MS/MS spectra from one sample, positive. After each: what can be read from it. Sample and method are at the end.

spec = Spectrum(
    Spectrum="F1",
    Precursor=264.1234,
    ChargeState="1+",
    peaks=[(264.124,100.0,"C14H18NO4+ precursor"),(247.113,1.7),(246.155,1.8),(246.132,1.5),(246.112,8.6,"C14H16NO3+ (H2O lost)"),(246.073,1.7),(218.117,3.8,"C13H16NO2+ (CH2O2 lost)"),(214.107,1.9,"C10H16NO4+ (C4H2 lost)"),(211.097,2.3,"C11H15O4+ (C3H3N lost)"),(204.101,1.9,"C12H14NO2+ (C2H4O2 lost)"),(200.107,1.6,"C13H14NO+ (CH2O2 + H2O lost)"),(190.072,2.4),(170.081,2.2,"C8H12NO3+ (C6H6O lost)"),(144.066,15.5,"C6H10NO3+ (C8H8O lost)"),(128.071,2.0,"C6H10NO2+ (C8H8O2 lost)"),(125.060,1.5,"C7H9O2+ (C7H9NO2 lost)"),(111.044,3.0,"C6H7O2+ (C8H11NO2 lost)"),(110.060,1.7,"C6H8NO+ (C8H10O3 lost)"),(101.060,4.7,"C5H9O2+ (C9H9NO2 lost)"),(98.060,1.4,"C5H8NO+ (C9H10O3 lost)"),(95.049,1.4,"C6H7O+ (C8H11NO3 lost)"),(83.049,1.8,"C5H7O+ (C9H11NO3 lost)")]
)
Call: Composition C14H18NO4+; not identified further. RT 60 s.

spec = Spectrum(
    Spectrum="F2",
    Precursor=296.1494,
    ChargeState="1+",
    peaks=[(296.150,100.0,"C15H22NO5+ precursor"),(279.129,3.9),(279.100,5.1),(278.144,5.1),(278.100,8.8),(260.092,2.7),(251.104,3.2),(250.145,2.5),(250.109,3.2),(232.097,4.1,"C13H14NO3+ (C2H8O2 lost)"),(225.113,2.6,"C12H17O4+ (C3H5NO lost)"),(206.118,2.5,"C12H16NO2+ (C3H6O3 lost)"),(131.071,6.2,"C6H11O3+ (C9H11NO2 lost)"),(113.060,12.0,"C6H9O2+ (C9H13NO3 lost)"),(111.044,2.8,"C6H7O2+ (C9H15NO3 lost)"),(99.044,3.1,"C5H7O2+ (C10H15NO3 lost)"),(97.029,2.4,"C5H5O2+ (C10H17NO3 lost)"),(95.049,6.7,"C6H7O+"),(87.044,2.5,"C4H7O2+"),(86.060,2.9,"C4H8NO+"),(85.065,3.7,"C5H9O+"),(83.049,3.9,"C5H7O+")]
)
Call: Composition C15H22NO5+; not identified further. This ion alone may not settle the call. RT 64 s.

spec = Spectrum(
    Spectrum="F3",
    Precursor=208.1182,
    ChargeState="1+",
    peaks=[(191.093,7.4),(190.122,12.4),(190.086,14.8),(173.081,34.1,"C8H13O4+ (H2O + NH3 lost)"),(159.065,27.3,"C7H11O4+ (CH7NO lost)"),(143.070,11.9,"C7H11O3+ (CH7NO2 lost)"),(141.055,31.4,"C7H9O3+ (CH9NO2 lost)"),(129.055,13.2,"C6H9O3+ (C2H9NO2 lost)"),(127.075,16.8,"C7H11O2+ (CH7NO3 lost)"),(127.039,25.1,"C6H7O3+ (C2H11NO2 lost)"),(115.039,10.3,"C5H7O3+ (C3H11NO2 lost)"),(113.060,27.9,"C6H9O2+ (C2H9NO3 lost)"),(111.044,29.6,"C6H7O2+ (C2H11NO3 lost)"),(101.060,8.9,"C5H9O2+ (C3H9NO3 lost)"),(99.044,100.0,"C5H7O2+ (C3H11NO3 lost)"),(97.029,26.5,"C5H5O2+ (C3H13NO3 lost)"),(95.049,15.5,"C6H7O+ (C2H11NO4 lost)"),(87.044,19.9,"C4H7O2+ (C4H11NO3 lost)"),(86.060,6.9),(85.029,27.0,"C4H5O2+ (C4H13NO3 lost)"),(83.049,10.4,"C5H7O+ (C3H11NO4 lost)"),(81.034,38.5,"C5H5O+ (C3H13NO4 lost)")]
)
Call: Composition C8H18NO5+; not identified further. RT 55 s.

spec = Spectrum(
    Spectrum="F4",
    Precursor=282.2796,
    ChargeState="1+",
    peaks=[(282.279,100.0,"C18H36NO+ precursor"),(265.253,41.0,"C18H33O+ (NH3 lost)"),(265.116,15.4),(247.242,42.4,"C18H31+ (H2O + NH3 lost)"),(163.148,15.9),(149.133,17.7,"C11H17+ (C7H19NO lost)"),(135.117,31.7,"C10H15+ (C8H21NO lost)"),(128.107,17.4,"C7H14NO+ (C11H22 lost)"),(121.101,27.1,"C9H13+ (C9H23NO lost)"),(114.092,22.6,"C6H12NO+ (C12H24 lost)"),(111.117,26.2,"C8H15+ (C10H21NO lost)"),(111.080,14.4),(109.101,20.9,"C8H13+ (C10H23NO lost)"),(107.086,14.4,"C8H11+ (C10H25NO lost)"),(100.076,18.1,"C5H10NO+ (C13H26 lost)"),(97.101,49.4,"C7H13+ (C11H23NO lost)"),(97.065,21.1),(97.029,17.1),(95.086,36.3,"C7H11+ (C11H25NO lost)"),(93.070,16.4,"C7H9+ (C11H27NO lost)"),(83.086,56.0,"C6H11+ (C12H25NO lost)"),(81.070,29.5,"C6H9+")]
)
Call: [M+H]+ of C18H35NO. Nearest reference: FA 18:1 amide; the fit is partial. RT 51 s.

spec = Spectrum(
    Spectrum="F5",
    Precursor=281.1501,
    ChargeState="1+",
    peaks=[(281.151,100.0,"C14H21N2O4+ precursor"),(264.122,1.6),(264.087,1.1),(263.140,21.3,"C14H19N2O3+ (H2O lost)"),(263.104,5.1),(249.124,0.8),(249.094,1.1),(245.129,19.2,"C14H17N2O2+ (2 H2O lost)"),(237.123,1.0,"C12H17N2O3+ (C2H4O lost)"),(235.145,1.7,"C13H19N2O2+ (CH2O2 lost)"),(235.110,1.8),(221.130,0.8),(219.149,1.5,"C13H19N2O+ (CH2O3 lost)"),(219.114,1.2),(218.119,0.9,"C13H16NO2+ (CH5NO2 lost)"),(218.083,1.0),(217.136,1.2),(165.102,2.7,"C9H13N2O+ (C5H8O3 lost)"),(162.041,3.0),(147.092,6.0,"C9H11N2+ (C5H10O4 lost)"),(136.062,4.1),(123.080,1.1,"C8H11O+ (C6H10N2O3 lost)")]
)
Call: Composition C14H21N2O4+; not identified further. RT 42 s.

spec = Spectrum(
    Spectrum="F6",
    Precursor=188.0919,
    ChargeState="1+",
    peaks=[(188.092,37.6,"C8H14NO4+ precursor"),(170.081,49.1,"C8H12NO3+ (H2O lost)"),(156.065,10.5,"C7H10NO3+ (CH4O lost)"),(152.071,23.1,"C8H10NO2+ (2 H2O lost)"),(146.081,26.9,"C6H12NO3+ (C2H2O lost)"),(142.086,11.8,"C7H12NO2+ (CH2O2 lost)"),(129.055,17.9,"C6H9O3+ (C2H5NO lost)"),(128.071,100.0,"C6H10NO2+ (C2H4O2 lost)"),(126.055,79.5,"C6H8NO2+ (C2H6O2 lost)"),(124.076,9.5,"C7H10NO+ (CH2O2 + H2O lost)"),(114.055,23.8,"C5H8NO2+ (C3H6O2 lost)"),(111.044,53.1,"C6H7O2+ (C2H7NO2 lost)"),(110.060,24.0,"C6H8NO+ (C2H6O3 lost)"),(100.076,11.5,"C5H10NO+ (C3H4O3 lost)"),(98.060,9.1,"C5H8NO+ (C3H6O3 lost)"),(97.029,12.6,"C5H5O2+ (C3H9NO2 lost)"),(96.045,11.1,"C5H6NO+ (C3H8O3 lost)"),(86.060,16.9,"C4H8NO+ (C4H6O3 lost)"),(85.029,13.2,"C4H5O2+ (C4H9NO2 lost)"),(84.045,91.7,"C4H6NO+ (C4H8O3 lost)"),(83.049,24.4,"C5H7O+ (C3H7NO3 lost)"),(82.065,10.8,"C5H8N+ (C3H6O4 lost)")]
)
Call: Composition C8H14NO4+; not identified further. Class: Organooxygen compounds. RT 55 s.

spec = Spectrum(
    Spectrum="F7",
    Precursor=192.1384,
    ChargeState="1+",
    peaks=[(192.138,90.1,"C12H18NO+ precursor"),(119.049,100.0,"C8H7O+ (C4H11N lost)"),(100.076,5.7,"C5H10NO+ (C7H8 lost)"),(99.044,3.1)]
)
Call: Composition C12H18NO+; not identified further. Class: Benzene and substituted derivatives. RT 56 s.

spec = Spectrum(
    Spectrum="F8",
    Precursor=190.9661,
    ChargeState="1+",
    peaks=[(190.966,79.6,"C7H5Cl2O2+ precursor"),(172.956,100.0,"C7H3Cl2O+ (H2O lost)"),(146.976,24.3,"C6H5Cl2+ (CO2 lost)"),(145.101,5.7),(139.006,8.8),(129.010,16.1),(86.999,3.0)]
)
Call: Ion C7H5Cl2O2+, likely [M+H]+ of C7H4Cl2O2; structure open. Class: Benzene and substituted derivatives. RT 24 s.
Chance of each structure for C7H4Cl2O2 [M+H]+: 2,4-Dichlorobenzoic acid, O=C(O)c1ccc(Cl)cc1Cl (0.30); 2,6-dichlorobenzoic acid, O=C(O)c1c(Cl)cccc1Cl (0.10); 2,5-dichlorobenzoic acid, O=C(O)c1cc(Cl)ccc1Cl (0.09); 3,4-dichlorobenzoic acid, O=C(O)c1ccc(Cl)c(Cl)c1 (0.05); 2,3-dichlorobenzoic acid, O=C(O)c1cccc(Cl)c1Cl (0.05); none of these (0.41)

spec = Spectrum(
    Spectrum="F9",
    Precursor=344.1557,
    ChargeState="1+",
    peaks=[(273.097,6.6,"C12H17O7+ (H9NO3 lost)"),(243.086,4.5,"C11H15O6+ (CH11NO4 lost)"),(241.071,6.8,"C11H13O6+ (CH13NO4 lost)"),(223.060,12.9),(177.076,6.2,"C7H13O5+ (C5H13NO5 lost)"),(163.060,5.5,"C6H11O5+ (C6H15NO5 lost)"),(159.065,9.7,"C7H11O4+ (C5H15NO6 lost)"),(147.065,5.0,"C6H11O4+ (C6H15NO6 lost)"),(145.050,21.1,"C6H9O4+ (C6H17NO6 lost)"),(141.055,5.3,"C7H9O3+"),(133.050,10.2,"C5H9O4+"),(129.055,13.1,"C6H9O3+"),(127.039,66.8,"C6H7O3+"),(115.039,15.0,"C5H7O3+"),(111.044,8.3,"C6H7O2+"),(109.029,25.9,"C6H5O2+"),(99.044,12.9,"C5H7O2+"),(97.029,84.4,"C5H5O2+"),(87.044,100.0,"C4H7O2+"),(85.029,36.9,"C4H5O2+"),(81.034,6.5,"C5H5O+"),(75.044,7.7,"C3H7O2+")]
)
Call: Ion C12H26NO10+, likely [M+NH4]+ of C12H22O10; structure open. Class: Organooxygen compounds. RT 53 s.

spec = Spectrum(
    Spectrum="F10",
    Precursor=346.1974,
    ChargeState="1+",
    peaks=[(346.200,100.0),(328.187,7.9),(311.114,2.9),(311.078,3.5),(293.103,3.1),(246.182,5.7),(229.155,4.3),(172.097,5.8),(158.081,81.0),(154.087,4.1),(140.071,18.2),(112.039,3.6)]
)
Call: No annotation. RT 58 s.

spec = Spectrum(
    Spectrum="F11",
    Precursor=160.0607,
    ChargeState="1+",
    peaks=[(160.061,9.2,"C6H10NO4+ precursor"),(142.050,33.3,"C6H8NO3+ (H2O lost)"),(118.050,100.0,"C4H8NO3+ (C2H2O lost)"),(114.055,5.9,"C5H8NO2+ (CH2O2 lost)"),(113.964,7.6),(100.039,50.3,"C4H6NO2+ (C2H4O2 lost)"),(96.044,5.3,"C5H6NO+ (CH2O2 + H2O lost)"),(82.029,3.2)]
)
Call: Composition C6H10NO4+; not identified further. RT 54 s.

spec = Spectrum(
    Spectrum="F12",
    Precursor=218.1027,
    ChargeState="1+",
    peaks=[(218.102,17.7,"C9H16NO5+ precursor"),(200.092,18.8,"C9H14NO4+ (H2O lost)"),(186.076,23.7,"C8H12NO4+ (CH4O lost)"),(182.081,19.2,"C9H12NO3+ (2 H2O lost)"),(176.092,15.8,"C7H14NO4+ (C2H2O lost)"),(168.066,44.4,"C8H10NO3+ (CH6O2 lost)"),(158.081,29.8,"C7H12NO3+ (C2H4O2 lost)"),(147.065,13.9,"C6H11O4+ (C3H5NO lost)"),(144.066,28.8,"C6H10NO3+ (C3H6O2 lost)"),(141.055,16.2,"C7H9O3+ (C2H7NO2 lost)"),(140.071,31.7,"C7H10NO2+ (C2H6O3 lost)"),(138.055,61.8,"C7H8NO2+ (C2H8O3 lost)"),(129.055,24.6,"C6H9O3+ (C3H7NO2 lost)"),(127.039,25.0,"C6H7O3+ (C3H9NO2 lost)"),(126.055,100.0,"C6H8NO2+ (C3H8O3 lost)"),(114.055,19.2,"C5H8NO2+ (C4H8O3 lost)"),(111.044,45.5,"C6H7O2+ (C3H9NO3 lost)"),(109.029,13.5,"C6H5O2+ (C3H11NO3 lost)"),(101.060,17.6,"C5H9O2+ (C4H7NO3 lost)"),(98.060,24.0,"C5H8NO+ (C4H8O4 lost)"),(97.029,57.9,"C5H5O2+ (C4H11NO3 lost)"),(84.045,30.3,"C4H6NO+ (C5H10O4 lost)")]
)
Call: Composition C9H16NO5+; not identified further. RT 54 s.

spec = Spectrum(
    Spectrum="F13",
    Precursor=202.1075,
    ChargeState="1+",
    peaks=[(202.107,59.7,"C9H16NO4+ precursor"),(184.097,24.1,"C9H14NO3+ (H2O lost)"),(170.081,91.1,"C8H12NO3+ (CH4O lost)"),(160.097,25.8,"C7H14NO3+ (C2H2O lost)"),(156.066,21.1,"C7H10NO3+ (C2H6O lost)"),(152.071,74.6,"C8H10NO2+ (CH6O2 lost)"),(143.070,41.9,"C7H11O3+ (C2H5NO lost)"),(142.086,95.0,"C7H12NO2+ (C2H4O2 lost)"),(128.071,100.0,"C6H10NO2+ (C3H6O2 lost)"),(126.055,20.2,"C6H8NO2+ (C3H8O2 lost)"),(125.060,31.9,"C7H9O2+ (C2H7NO2 lost)"),(124.076,24.8,"C7H10NO+ (C2H6O3 lost)"),(114.092,23.1,"C6H12NO+ (C3H4O3 lost)"),(111.044,71.1,"C6H7O2+ (C3H9NO2 lost)"),(110.060,67.1,"C6H8NO+ (C3H8O3 lost)"),(100.076,16.7,"C5H10NO+ (C4H6O3 lost)"),(99.044,27.2,"C5H7O2+ (C4H9NO2 lost)"),(98.060,23.3,"C5H8NO+ (C4H8O3 lost)"),(86.060,22.7,"C4H8NO+ (C5H8O3 lost)"),(84.045,35.4,"C4H6NO+ (C5H10O3 lost)"),(83.049,33.6,"C5H7O+ (C4H9NO3 lost)"),(82.065,19.5,"C5H8N+ (C4H8O4 lost)")]
)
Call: Composition C9H16NO4+; not identified further. RT 61 s.

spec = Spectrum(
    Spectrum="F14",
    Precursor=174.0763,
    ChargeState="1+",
    peaks=[(174.076,14.3,"C7H12NO4+ precursor"),(156.066,29.5,"C7H10NO3+ (H2O lost)"),(150.999,4.2),(142.050,18.3,"C6H8NO3+ (CH4O lost)"),(133.008,5.6),(132.066,63.1,"C5H10NO3+ (C2H2O lost)"),(131.974,3.0),(129.954,3.2),(128.071,100.0,"C6H10NO2+ (CH2O2 lost)"),(114.091,11.1),(114.055,26.2,"C5H8NO2+ (C2H4O2 lost)"),(113.964,10.0),(100.039,14.4,"C4H6NO2+ (C3H6O2 lost)"),(98.060,4.4,"C5H8NO+ (C2H4O3 lost)"),(96.044,20.1,"C5H6NO+ (C2H6O3 lost)"),(88.076,10.3,"C4H10NO+ (C3H2O3 lost)"),(86.060,14.9,"C4H8NO+ (C3H4O3 lost)")]
)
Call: Ion C7H12NO4+, likely [M+H]+ of C7H11NO4; structure open. RT 50 s.

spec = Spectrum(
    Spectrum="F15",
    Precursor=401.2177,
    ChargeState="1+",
    peaks=[(401.221,10.9,"C20H33O8+ precursor"),(384.137,4.4),(366.123,5.3),(366.081,5.4),(338.127,3.3),(338.089,3.1),(329.161,3.1),(255.159,6.5,"C14H23O4+ (C6H10O4 lost)"),(201.112,100.0,"C10H17O4+"),(183.102,31.3,"C10H15O3+"),(147.065,36.1,"C6H11O4+"),(129.055,66.4,"C6H9O3+"),(111.044,65.4,"C6H7O2+"),(101.060,32.7,"C5H9O2+"),(83.049,8.8,"C5H7O+")]
)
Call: Composition C20H33O8+; not identified further. Class: Carboxylic acids and derivatives. RT 46 s.

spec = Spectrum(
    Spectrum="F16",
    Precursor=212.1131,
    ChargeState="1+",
    peaks=[(195.124,6.1),(194.116,4.2),(194.081,7.5),(194.044,3.0),(166.086,4.6),(163.060,87.5,"C6H11O5+ (CH7NO lost)"),(159.065,5.0,"C7H11O4+ (2 H2O + NH3 lost)"),(152.070,7.6),(145.050,79.0,"C6H9O4+ (CH9NO2 lost)"),(133.086,3.5),(127.039,53.7,"C6H7O3+ (CH11NO3 lost)"),(126.091,56.4),(109.065,7.3),(109.029,7.5,"C6H5O2+ (CH13NO4 lost)"),(108.081,8.4),(99.044,14.2,"C5H7O2+ (C2H11NO4 lost)"),(97.029,12.8,"C5H5O2+ (C2H13NO4 lost)"),(91.039,6.8,"C3H7O3+ (C4H11NO3 lost)"),(89.060,8.5,"C4H9O2+ (C3H9NO4 lost)"),(87.044,7.4,"C4H7O2+ (C3H11NO4 lost)"),(85.029,100.0,"C4H5O2+ (C3H13NO4 lost)"),(81.034,4.1,"C5H5O+ (C2H13NO5 lost)")]
)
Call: Ion C7H18NO6+, likely [M+NH4]+ of C7H14O6; structure open. Class: Organooxygen compounds. RT 55 s.
Chance of each structure for C7H14O6 [M+NH4]+: Methyl beta-galactoside, COC1OC(CO)C(O)C(O)C1O (0.49); 1-(5-hydroxy-4-methoxy-1,3-dioxan-2-yl)ethane-1,2-diol, COC1OC(C(O)CO)OCC1O (0.11); none of these (0.40)

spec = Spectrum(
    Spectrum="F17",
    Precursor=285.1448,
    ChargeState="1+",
    peaks=[(285.145,100.0,"C13H21N2O5+ precursor"),(270.121,12.0,"C12H18N2O5+•"),(268.083,2.4),(267.136,5.9),(267.099,6.1),(252.111,7.5,"C12H16N2O4+•"),(239.139,6.9,"C12H19N2O3+ (CH2O2 lost)"),(239.103,10.2,"C11H15N2O4+ (C2H6O lost)"),(226.130,2.2),(225.124,4.6,"C11H17N2O3+ (C2H4O2 lost)"),(224.116,3.6,"C11H16N2O3+•"),(197.092,8.8,"C9H13N2O3+ (C4H8O2 lost)"),(128.071,3.0,"C6H10NO2+ (C7H11NO3 lost)"),(114.055,2.1,"C5H8NO2+ (C8H13NO3 lost)"),(112.076,3.0,"C6H10NO+ (C7H11NO4 lost)"),(110.060,2.2,"C6H8NO+ (C7H13NO4 lost)"),(109.065,2.2,"C7H9O+ (C6H12N2O4 lost)"),(107.085,2.1,"C8H11+ (C5H10N2O5 lost)"),(105.070,2.8,"C8H9+ (C5H12N2O5 lost)"),(97.028,2.2,"C5H5O2+ (C8H16N2O3 lost)"),(95.049,2.2,"C6H7O+ (C7H14N2O4 lost)"),(83.049,2.1,"C5H7O+")]
)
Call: Ion C13H21N2O5+, likely [M+H]+ of C13H20N2O5; structure open. Class: Carboxylic acids and derivatives. RT 57 s.
Chance of each structure for C13H20N2O5 [M+H]+: Palythene, CC=CNC1=C(OC)C(=NCC(=O)O)CC(O)(CO)C1 (0.30); none of these (0.70)

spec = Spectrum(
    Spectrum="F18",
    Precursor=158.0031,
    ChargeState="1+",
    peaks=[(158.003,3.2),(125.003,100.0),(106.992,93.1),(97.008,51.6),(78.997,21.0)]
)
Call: Not annotated. RT 52 s.

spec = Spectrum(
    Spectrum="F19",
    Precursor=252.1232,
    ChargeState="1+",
    peaks=[(252.124,100.0,"C13H18NO4+ precursor"),(235.110,2.1),(234.149,2.8),(234.113,14.4,"C13H16NO3+ (H2O lost)"),(234.078,5.8),(217.107,1.8),(216.102,2.8,"C13H14NO2+ (2 H2O lost)"),(206.117,5.0,"C12H16NO2+ (CH2O2 lost)"),(192.138,1.7),(190.087,2.0,"C11H12NO2+ (C2H6O2 lost)"),(180.102,6.3,"C10H14NO2+ (C3H4O2 lost)"),(178.085,1.8,"C10H12NO2+ (C3H6O2 lost)"),(177.115,10.3,"C11H15NO+•"),(176.107,4.1,"C11H14NO+ (C2H4O3 lost)"),(173.081,1.7,"C8H13O4+ (C5H5N lost)"),(162.092,2.5,"C10H12NO+ (C3H6O3 lost)"),(162.077,3.4),(136.062,2.4),(125.060,1.8,"C7H9O2+ (C6H9NO2 lost)"),(111.044,2.8,"C6H7O2+ (C7H11NO2 lost)"),(97.029,2.3,"C5H5O2+ (C8H13NO2 lost)"),(83.049,2.2,"C5H7O+ (C8H11NO3 lost)")]
)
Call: Composition C13H18NO4+; not identified further. RT 60 s.

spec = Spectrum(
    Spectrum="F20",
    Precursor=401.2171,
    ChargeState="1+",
    peaks=[(401.217,4.1,"C20H33O8+ precursor"),(329.160,3.4),(255.159,6.4,"C14H23O4+ (C6H10O4 lost)"),(201.112,100.0,"C10H17O4+"),(183.102,30.3,"C10H15O3+"),(147.065,39.0,"C6H11O4+"),(129.055,75.5,"C6H9O3+"),(111.044,72.4,"C6H7O2+"),(101.060,36.6,"C5H9O2+"),(83.049,10.0,"C5H7O+")]
)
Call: Composition C20H33O8+; not identified further. Class: Carboxylic acids and derivatives. RT 18 s.

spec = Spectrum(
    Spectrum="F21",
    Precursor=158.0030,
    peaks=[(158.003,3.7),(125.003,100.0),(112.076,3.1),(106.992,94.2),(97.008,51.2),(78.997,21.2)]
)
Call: Not annotated. RT 58 s.

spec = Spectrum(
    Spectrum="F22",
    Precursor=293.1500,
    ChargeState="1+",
    peaks=[(293.151,100.0,"C15H21N2O4+ precursor"),(276.120,2.7),(275.139,13.1,"C15H19N2O3+ (H2O lost)"),(275.103,10.3),(249.160,3.0,"C14H21N2O2+ (CO2 lost)"),(247.143,3.1),(247.111,4.2),(169.050,2.5,"C8H9O4+ (C7H12N2 lost)"),(165.055,2.7,"C9H9O3+ (C6H12N2O lost)"),(161.071,2.8,"C9H9N2O+ (C6H12O3 lost)"),(136.076,2.7,"C8H10NO+ (C7H11NO3 lost)"),(125.023,2.9,"C6H5O3+ (C9H16N2O lost)"),(113.060,2.5,"C6H9O2+ (C9H12N2O2 lost)"),(111.044,4.5,"C6H7O2+ (C9H14N2O2 lost)"),(109.065,2.9,"C7H9O+ (C8H12N2O3 lost)"),(101.060,3.2,"C5H9O2+ (C10H12N2O2 lost)"),(99.044,4.3,"C5H7O2+ (C10H14N2O2 lost)"),(95.049,3.8,"C6H7O+ (C9H14N2O3 lost)"),(87.044,4.0,"C4H7O2+"),(85.029,7.1,"C4H5O2+"),(83.049,3.8,"C5H7O+"),(75.044,4.3,"C3H7O2+")]
)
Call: Composition C15H21N2O4+; not identified further. RT 61 s.

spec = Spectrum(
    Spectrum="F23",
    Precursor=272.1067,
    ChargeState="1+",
    peaks=[(272.107,100.0,"C11H18N3O3S+ precursor"),(240.081,7.4,"C10H14N3O2S+ (CH4O lost)"),(230.096,43.0,"C9H16N3O2S+ (C2H2O lost)"),(224.103,4.9,"C10H14N3O3+ (CH4S lost)"),(214.144,1.6),(213.069,30.6,"C9H13N2O2S+ (C2H5NO lost)"),(212.085,14.3,"C9H14N3OS+ (C2H4O2 lost)"),(192.077,7.8,"C9H10N3O2+ (C2H8OS lost)"),(182.093,15.9,"C8H12N3O2+ (C3H6OS lost)"),(181.043,12.9,"C8H9N2OS+ (C3H9NO2 lost)"),(171.059,1.4),(170.075,17.9,"C7H12N3S+ (C4H6O3 lost)"),(164.082,2.2,"C8H10N3O+ (C3H8O2S lost)"),(153.048,2.4,"C7H9N2S+ (C4H9NO3 lost)"),(143.064,1.4),(142.056,9.5),(141.048,9.3,"C6H9N2S+ (C5H9NO3 lost)"),(129.048,7.4,"C5H9N2S+ (C6H9NO3 lost)"),(127.032,3.8,"C5H7N2S+ (C6H11NO3 lost)"),(123.079,3.0),(122.071,5.3,"C6H8N3+ (C5H10O3S lost)"),(109.076,18.4,"C6H9N2+ (C5H9NO3S lost)")]
)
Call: Ion C11H18N3O3S+, likely [M+H]+ of C11H17N3O3S; structure open. Class: Carboxylic acids and derivatives. RT 39 s.
Chance of each structure for C11H17N3O3S [M+H]+: COC(=O)C(Cc1c(SC)ncn1C)NC(C)=O (in silico) (0.11); none of these (0.89)

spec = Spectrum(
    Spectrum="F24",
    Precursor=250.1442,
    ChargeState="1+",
    peaks=[(250.144,100.0,"C14H20NO3+ precursor"),(232.171,1.2),(232.151,0.9),(232.134,7.2,"C14H18NO2+ (H2O lost)"),(232.116,2.4),(232.097,6.5),(222.111,1.2),(214.125,1.1),(206.117,2.7,"C12H16NO2+ (C2H4O lost)"),(204.138,1.9,"C13H18NO+ (CH2O2 lost)"),(204.102,3.2,"C12H14NO2+ (C2H6O lost)"),(190.122,2.0,"C12H16NO+ (C2H4O2 lost)"),(190.086,1.8,"C11H12NO2+ (C3H8O lost)"),(188.107,1.3,"C12H14NO+ (C2H6O2 lost)"),(186.128,0.9,"C13H16N+ (CH2O2 + H2O lost)"),(176.107,1.6,"C11H14NO+ (C3H6O2 lost)"),(162.092,0.9,"C10H12NO+ (C4H8O2 lost)"),(158.118,1.3,"C8H16NO2+ (C6H4O lost)"),(154.086,1.4,"C8H12NO2+ (C6H8O lost)"),(140.071,0.8,"C7H10NO2+ (C7H10O lost)"),(100.076,1.4,"C5H10NO+ (C9H10O2 lost)"),(91.054,2.5,"C7H7+ (C7H13NO3 lost)")]
)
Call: Composition C14H20NO3+; not identified further. RT 42 s.

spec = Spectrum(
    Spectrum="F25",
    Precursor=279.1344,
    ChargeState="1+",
    peaks=[(279.136,100.0,"C14H19N2O4+ precursor"),(262.108,3.6,"C14H16NO4+ (NH3 lost)"),(261.159,1.6),(261.124,14.6,"C14H17N2O3+ (H2O lost)"),(261.089,2.7),(247.108,2.9,"C13H15N2O3+ (CH4O lost)"),(244.096,1.6,"C14H14NO3+ (H2O + NH3 lost)"),(243.113,2.3,"C14H15N2O2+ (2 H2O lost)"),(235.144,2.6,"C13H19N2O2+ (CO2 lost)"),(234.114,1.9,"C13H16NO3+ (CH3NO lost)"),(233.131,4.2),(217.134,3.0,"C13H17N2O+ (CH2O3 lost)"),(216.103,2.1),(173.096,1.6,"C12H13O+ (C2H6N2O3 lost)"),(164.921,1.6),(163.087,1.7,"C9H11N2O+ (C5H8O3 lost)"),(161.096,1.6,"C11H13O+ (C3H6N2O3 lost)"),(149.024,5.1,"C8H5O3+ (C6H14N2O lost)"),(147.092,15.7,"C9H11N2+ (C5H8O4 lost)"),(119.086,1.9,"C9H11+ (C5H8N2O4 lost)"),(97.029,2.0,"C5H5O2+ (C9H14N2O2 lost)"),(80.948,1.7)]
)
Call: Composition C14H19N2O4+; not identified further. RT 45 s.

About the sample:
Source given for the study: environmental samples
Mass spectrometer: Q Exactive
Preparation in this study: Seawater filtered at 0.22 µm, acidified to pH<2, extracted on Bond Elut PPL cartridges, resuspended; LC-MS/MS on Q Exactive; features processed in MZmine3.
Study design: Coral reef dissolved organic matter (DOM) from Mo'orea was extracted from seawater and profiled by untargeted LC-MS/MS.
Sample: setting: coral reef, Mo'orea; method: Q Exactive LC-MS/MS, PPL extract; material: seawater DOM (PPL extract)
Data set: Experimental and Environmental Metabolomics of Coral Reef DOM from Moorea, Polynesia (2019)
